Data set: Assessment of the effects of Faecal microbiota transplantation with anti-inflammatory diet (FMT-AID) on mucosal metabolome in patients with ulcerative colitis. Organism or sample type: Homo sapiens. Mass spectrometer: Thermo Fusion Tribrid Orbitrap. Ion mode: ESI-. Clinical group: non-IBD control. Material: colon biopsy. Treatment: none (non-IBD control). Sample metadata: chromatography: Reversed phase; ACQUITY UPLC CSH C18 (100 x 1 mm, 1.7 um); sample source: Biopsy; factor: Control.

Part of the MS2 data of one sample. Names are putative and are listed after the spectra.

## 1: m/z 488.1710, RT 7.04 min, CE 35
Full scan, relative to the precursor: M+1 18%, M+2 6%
74.025 20 C2H4NO2-
99.056 25 C4H7N2O-
127.051 12 C5H7N2O2-
128.035 42 C5H6NO3-
143.046 100 C5H7N2O3-
151.941 14
179.046 29 C8H7N2O3-
254.078 28 C10H12N3O5-
272.089 44 C10H14N3O6-
418.196 13
488.170 42 C20H30N3O9S- (precursor)
## 2: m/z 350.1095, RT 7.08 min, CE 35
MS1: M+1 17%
58.983 4
87.008 100 C3H3O3-
90.042 4
98.061 15 C5H8NO-
170.046 8 C7H8NO4- (C6H12O6 lost)
231.993 4
249.292 4
## 3: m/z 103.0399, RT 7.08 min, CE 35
57.034 41 C3H5O- (CH2O2 lost)
59.014 100 C2H3O2- (C2H4O lost)
77.940 27
103.040 42 C4H7O3- (precursor)
## 4: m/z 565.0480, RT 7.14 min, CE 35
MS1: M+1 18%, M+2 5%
50.043 6
78.959 100 O3P-
96.969 49 H2O4P-
111.020 8 C4H3N2O2-
145.161 6
158.925 12
159.085 6
231.081 6
241.011 10 C6H10O8P-
267.302 6
285.237 6
289.957 5
323.028 63 C9H12N2O9P-
330.009 7
384.983 8 C9H11N2O11P2- (C6H12O6 lost)
469.818 6
565.048 14 C15H23N2O17P2- (precursor)
## 5: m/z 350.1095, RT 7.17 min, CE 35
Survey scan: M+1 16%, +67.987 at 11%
69.917 5
87.008 100 C3H3O3-
98.061 13 C5H8NO-
122.953 4
170.046 6 C7H8NO4- (C6H12O6 lost)
181.913 4
217.928 4
281.144 5
314.077 4
343.267 4
## 6: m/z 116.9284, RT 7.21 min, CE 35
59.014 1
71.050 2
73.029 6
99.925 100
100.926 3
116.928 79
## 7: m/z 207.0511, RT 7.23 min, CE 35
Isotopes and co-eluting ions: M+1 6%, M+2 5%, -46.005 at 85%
57.033 16
59.014 49 C2H3O2- (C5H8O5 lost)
61.988 24
71.014 21 C3H3O2- (C4H8O5 lost)
73.029 100 C3H5O2- (C4H6O5 lost)
73.946 19
75.003 28
75.008 79 C2H3O3- (C5H8O4 lost)
78.959 17
85.029 17 C4H5O2- (C3H6O5 lost)
89.024 26 C3H5O3- (C4H6O4 lost)
101.024 33 C4H5O3- (C3H6O4 lost)
101.941 27
104.881 19
111.841 16
118.993 32
135.030 47 C4H7O5- (C3H4O2 lost)
143.908 15
145.930 18
161.045 36 C6H9O5- (CH2O2 lost)
167.902 26
## 8: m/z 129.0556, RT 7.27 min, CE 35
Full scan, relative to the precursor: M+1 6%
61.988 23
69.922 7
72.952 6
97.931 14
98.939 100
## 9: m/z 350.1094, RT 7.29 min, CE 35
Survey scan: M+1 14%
58.924 5
75.034 4
87.008 100 C3H3O3-
91.054 4 C7H7-
98.061 17 C5H8NO-
164.187 5
176.184 4
257.127 4
## 10: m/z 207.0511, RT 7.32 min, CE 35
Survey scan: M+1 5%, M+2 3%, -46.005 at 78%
59.014 42 C2H3O2- (C5H8O5 lost)
61.988 19
63.050 14
71.014 17 C3H3O2- (C4H8O5 lost)
73.029 100 C3H5O2- (C4H6O5 lost)
75.008 50 C2H3O3- (C5H8O4 lost)
85.029 21 C4H5O2- (C3H6O5 lost)
101.024 22 C4H5O3- (C3H6O4 lost)
101.941 33
117.936 17
118.943 17
118.993 26
135.030 52 C4H7O5- (C3H4O2 lost)
149.965 19
149.972 27
149.981 37
149.989 39
149.998 34
150.005 25
150.014 14
153.062 16
161.045 42 C6H9O5- (CH2O2 lost)
162.982 42
163.932 15
## 11: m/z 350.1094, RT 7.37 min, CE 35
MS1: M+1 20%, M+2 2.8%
58.927 4
61.021 5
62.970 4
87.008 100 C3H3O3-
98.061 14 C5H8NO-
111.967 4
166.910 5
170.045 9 C7H8NO4- (C6H12O6 lost)
257.895 5
## 12: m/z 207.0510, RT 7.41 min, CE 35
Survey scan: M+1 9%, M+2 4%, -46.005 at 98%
59.014 45 C2H3O2- (C5H8O5 lost)
59.899 16
67.073 15
71.014 32 C3H3O2- (C4H8O5 lost)
73.029 100 C3H5O2- (C4H6O5 lost)
73.946 23
75.009 48 C2H3O3- (C5H8O4 lost)
94.056 18
101.024 20 C4H5O3- (C3H6O4 lost)
101.941 19
118.993 40
135.030 51 C4H7O5- (C3H4O2 lost)
145.930 21
161.045 45 C6H9O5- (CH2O2 lost)
162.983 26
## 13: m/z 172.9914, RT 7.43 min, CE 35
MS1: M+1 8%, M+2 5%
58.068 2
59.013 5 C2H3O2- (C4H2O2S lost)
73.890 3
79.957 13
85.054 3
93.034 100 C6H5O- (piece *Oc1ccccc1)
111.081 4
128.944 3
172.991 16 C6H5O4S- (precursor)
## 14: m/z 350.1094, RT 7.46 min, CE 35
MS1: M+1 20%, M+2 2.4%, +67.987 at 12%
59.014 5 C2H3O2-
87.008 100 C3H3O3-
98.061 14 C5H8NO-
115.040 7 C5H7O3-
170.046 12 C7H8NO4- (C6H12O6 lost)
182.783 3
191.787 4
## 15: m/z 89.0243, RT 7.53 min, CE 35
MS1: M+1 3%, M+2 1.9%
55.901 1
71.014 3 C3H3O2- (H2O lost)
87.008 2
89.024 100 C3H5O3- (precursor)
## 16: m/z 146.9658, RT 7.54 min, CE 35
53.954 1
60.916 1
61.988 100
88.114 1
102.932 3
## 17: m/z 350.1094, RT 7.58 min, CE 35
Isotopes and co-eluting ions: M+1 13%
52.070 5
59.963 4
87.008 100 C3H3O3-
95.971 4
98.061 17 C5H8NO-
170.045 5 C7H8NO4- (C6H12O6 lost)
227.885 5
240.220 5
265.882 5
328.906 5
## 18: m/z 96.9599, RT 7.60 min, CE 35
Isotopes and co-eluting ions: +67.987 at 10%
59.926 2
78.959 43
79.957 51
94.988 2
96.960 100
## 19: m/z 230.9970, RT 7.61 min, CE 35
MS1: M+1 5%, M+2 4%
79.957 5
92.026 35 C6H4O-•
96.960 3
120.082 2
136.016 21 C7H4O3-•
140.960 8
151.040 100 C8H7O3- (SO3 lost)
156.955 10
174.217 2
180.075 2
184.950 11
188.148 2
193.873 2
209.890 2
230.997 6 C8H7O6S- (precursor)
## 20: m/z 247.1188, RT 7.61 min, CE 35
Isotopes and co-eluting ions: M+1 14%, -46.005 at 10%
57.947 20
58.968 24
59.014 59 C2H3O2- (C9H16O4 lost)
79.957 36
83.050 24 C5H7O- (C6H12O5 lost)
103.969 18
111.081 95 C7H11O- (C4H8O5 lost)
115.040 100 C5H7O3- (C6H12O3 lost)
116.928 88
136.911 21
173.082 39 C8H13O4- (C3H6O2 lost)
182.952 37
220.044 24
## 21: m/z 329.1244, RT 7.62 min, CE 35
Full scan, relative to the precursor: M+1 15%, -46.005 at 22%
59.014 54 C2H3O2-
71.013 67 C3H3O2-
73.029 59 C3H5O2-
85.029 30 C4H5O2-
100.933 17
101.024 86 C4H5O3-
102.933 44
109.127 12
146.923 22
163.061 100 C6H11O5- (C9H10O3 lost)
283.118 85 C14H19O6- (CH2O2 lost)
## 22: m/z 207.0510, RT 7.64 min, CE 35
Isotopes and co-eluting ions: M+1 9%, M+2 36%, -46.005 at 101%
58.957 22
59.014 35 C2H3O2- (C5H8O5 lost)
66.012 16
73.029 100 C3H5O2- (C4H6O5 lost)
75.008 66 C2H3O3- (C5H8O4 lost)
101.024 38 C4H5O3- (C3H6O4 lost)
101.941 41
118.993 23
135.030 92 C4H7O5- (C3H4O2 lost)
149.971 24
149.979 42
149.987 48
149.996 26
150.004 20
150.011 16
161.045 39 C6H9O5- (CH2O2 lost)
162.983 31
171.169 16
184.834 17

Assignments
1 (488.1710): Likely formula C20H31N3O9S ([M-H]-, ion C20H30N3O9S-). Class: Carboxylic acids and derivatives. Confidence 0.92.
2 (350.1095): Likely formula C13H21NO10 ([M-H]-, ion C13H20NO10-). Class: Organooxygen compounds. Confidence 0.95.
Structure candidates for C13H21NO10 [M-H]-, most likely first: N-Acetyl-9-O-acetylneuraminic acid, CC(=O)NC1C(O)CC(O)(C(=O)O)OC1C(O)C(O)COC(C)=O (0.47); 7-O-Acetyl-N-acetylneuraminic acid, CC(=O)NC1C(O)CC(O)(C(=O)O)OC1C(OC(C)=O)C(O)CO (0.10); CC(=O)NC(C(O)CC(=O)C(=O)O)C(O)C(O)C(O)COC(C)=O (0.05); CC(=O)NC1C(O)CC(O)(C(=O)O)OC1C(O)C(CO)OC(C)=O (0.04); CC(=O)NC1C(OC(C)=O)CC(O)(C(=O)O)OC1C(O)C(O)CO (0.03); not listed (0.31)
3 (103.0399): The ion is C4H7O3-.
4 (565.0480): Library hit: Uridine diphosphate glucose; C15H24N2O17P2; [M-H]-; O=c1nc(O)ccn1C1OC(COP(=O)(O)OP(=O)(O)OC2OC(CO)C(O)C(O)C2O)C(O)C1O. Isomers are not excluded. (Nucleosides, nucleotides, and analogues / Pyrimidine nucleotides)
5 (350.1095): Likely formula C13H21NO10 ([M-H]-, ion C13H20NO10-). Class: Organooxygen compounds. Confidence 0.93.
Structure candidates for C13H21NO10 [M-H]-, most likely first: N-Acetyl-9-O-acetylneuraminic acid, CC(=O)NC1C(O)CC(O)(C(=O)O)OC1C(O)C(O)COC(C)=O (0.47); 7-O-Acetyl-N-acetylneuraminic acid, CC(=O)NC1C(O)CC(O)(C(=O)O)OC1C(OC(C)=O)C(O)CO (0.10); CC(=O)NC(C(O)CC(=O)C(=O)O)C(O)C(O)C(O)COC(C)=O (0.05); CC(=O)NC1C(O)CC(O)(C(=O)O)OC1C(O)C(CO)OC(C)=O (0.04); CC(=O)NC1C(OC(C)=O)CC(O)(C(=O)O)OC1C(O)C(O)CO (0.03); not listed (0.31)
6 (116.9284): No confident match or formula.
7 (207.0511): The ion is C7H11O7-. Confidence 0.99.
8 (129.0556): No annotation.
9 (350.1094): Likely formula C13H21NO10 ([M-H]-, ion C13H20NO10-). Class: Organooxygen compounds. Confidence 0.90.
Structure candidates for C13H21NO10 [M-H]-, most likely first: N-Acetyl-9-O-acetylneuraminic acid, CC(=O)NC1C(O)CC(O)(C(=O)O)OC1C(O)C(O)COC(C)=O (0.22); 7-O-Acetyl-N-acetylneuraminic acid, CC(=O)NC1C(O)CC(O)(C(=O)O)OC1C(OC(C)=O)C(O)CO (0.11); CC(=O)NC1C(OC(C)=O)CC(O)(C(=O)O)OC1C(O)C(O)CO (0.06); not listed (0.61)
10 (207.0511): The ion is C7H11O7-.
11 (350.1094): Likely formula C13H21NO10 ([M-H]-, ion C13H20NO10-). Class: Organooxygen compounds. Confidence 0.94.
Structure candidates for C13H21NO10 [M-H]-, most likely first: N-Acetyl-9-O-acetylneuraminic acid, CC(=O)NC1C(O)CC(O)(C(=O)O)OC1C(O)C(O)COC(C)=O (0.47); 7-O-Acetyl-N-acetylneuraminic acid, CC(=O)NC1C(O)CC(O)(C(=O)O)OC1C(OC(C)=O)C(O)CO (0.10); CC(=O)NC(C(O)CC(=O)C(=O)O)C(O)C(O)C(O)COC(C)=O (0.05); CC(=O)NC1C(O)CC(O)(C(=O)O)OC1C(O)C(CO)OC(C)=O (0.04); CC(=O)NC1C(OC(C)=O)CC(O)(C(=O)O)OC1C(O)C(O)CO (0.03); not listed (0.31)
12 (207.0510): The ion is C7H11O7-. Confidence 0.99.
13 (172.9914): [M-H]- of C6H6O4S: Phenylsulfate, O=S(=O)(O)Oc1ccccc1. Class: Organic sulfuric acids and derivatives.
Structure candidates for C6H6O4S [M-H]-, most likely first: Phenylsulfate, O=S(=O)(O)Oc1ccccc1 (0.93); not listed (0.07)
14 (350.1094): Likely formula C13H21NO10 ([M-H]-, ion C13H20NO10-). Class: Organooxygen compounds. Confidence 0.94.
Structure candidates for C13H21NO10 [M-H]-, most likely first: N-Acetyl-9-O-acetylneuraminic acid, CC(=O)NC1C(O)CC(O)(C(=O)O)OC1C(O)C(O)COC(C)=O (0.47); 7-O-Acetyl-N-acetylneuraminic acid, CC(=O)NC1C(O)CC(O)(C(=O)O)OC1C(OC(C)=O)C(O)CO (0.10); CC(=O)NC(C(O)CC(=O)C(=O)O)C(O)C(O)C(O)COC(C)=O (0.05); CC(=O)NC1C(O)CC(O)(C(=O)O)OC1C(O)C(CO)OC(C)=O (0.04); CC(=O)NC1C(OC(C)=O)CC(O)(C(=O)O)OC1C(O)C(O)CO (0.03); not listed (0.31)
15 (89.0243): The ion is C3H5O3-.
Structure candidates for C3H6O3 [M-H]-, most likely first: Dihydroxyacetone, O=C(CO)CO (0.36); 1,1-dihydroxypropan-2-one, CC(=O)C(O)O (0.05); Lactic acid, CC(O)C(=O)O (0.04); not listed (0.55)
16 (146.9658): Not annotated.
17 (350.1094): Likely formula C13H21NO10 ([M-H]-, ion C13H20NO10-). Class: Organooxygen compounds.
Structure candidates for C13H21NO10 [M-H]-, most likely first: N-Acetyl-9-O-acetylneuraminic acid, CC(=O)NC1C(O)CC(O)(C(=O)O)OC1C(O)C(O)COC(C)=O (0.49); 7-O-Acetyl-N-acetylneuraminic acid, CC(=O)NC1C(O)CC(O)(C(=O)O)OC1C(OC(C)=O)C(O)CO (0.11); CC(=O)NC1C(OC(C)=O)CC(O)(C(=O)O)OC1C(O)C(O)CO (0.06); CC(=O)NC1C(O)CC(O)(C(=O)O)OC1C(O)C(CO)OC(C)=O (0.04); not listed (0.30)
18 (96.9599): The ion is HO4S-. May be an in-source fragment.
19 (230.9970): Likely formula C8H8O6S ([M-H]-, ion C8H7O6S-). Confidence 0.99.
Structure candidates for C8H8O6S [M-H]-, most likely first: methyl-4-hydroxybenzoate O-sulfate, COC(=O)c1ccc(OS(=O)(=O)O)cc1 (0.27); Vanillin-4-sulfate, COc1cc(C=O)ccc1OS(=O)(=O)O (0.04); COC(=O)c1cccc(OS(=O)(=O)O)c1 (in silico) (0.04); not listed (0.65)
20 (247.1188): The ion is C11H19O6-.
21 (329.1244): The ion is C15H21O8-.
22 (207.0510): The ion is C7H11O7-. Confidence 1.00.
